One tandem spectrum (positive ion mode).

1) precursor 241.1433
'71.0495','0.236' (C4H7O+)
'81.0701','0.134' (C6H9+)
'93.0699','0.174' (C7H9+)
'95.0492','0.239' (C6H7O+)
'95.0855','0.173' (C7H11+)
'97.0648','0.151' (C6H9O+)
'99.0441','1.000' (C5H7O2+)
'107.0856','0.308' (C8H11+)
'109.0648','0.195' (C7H9O+)
'119.0856','0.156' (C9H11+)
'121.1012','0.204'
'123.0804','0.286'
'125.0961','0.265'
'137.0961','0.221' (C9H13O+)
'163.1118','0.249' (C11H15O+ loss of C2H6O3)
'165.0910','0.219' (C10H13O2+ loss of C3H8O2)
'177.1276','0.156' (C12H17O+ loss of CH2O2 + H2O)
'183.1017','0.336' (C10H15O3+ loss of C3H6O)
'205.1223','0.253' (C13H17O2+ loss of 2 H2O)
'206.1541','0.133'
'223.1331','0.344' (C13H19O3+ loss of H2O)
'241.1428','0.200' (C13H21O4+ precursor)
Annotation: Composition C13H21O4+; not identified further. Observed at 2.6 min.

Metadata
Species: Homo sapiens
Mass spectrometer: Q Exactive
Preparation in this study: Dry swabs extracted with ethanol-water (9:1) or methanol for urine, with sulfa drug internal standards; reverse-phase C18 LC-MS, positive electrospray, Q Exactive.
Sample: clinical group: healthy; method: C18 positive ESI, Q Exactive; material: vagina; extract: ethanol-water (9:1)
Dataset: Amerindians UrbanizationGradient
Keywords: feces, urine, skin, urban
MassIVE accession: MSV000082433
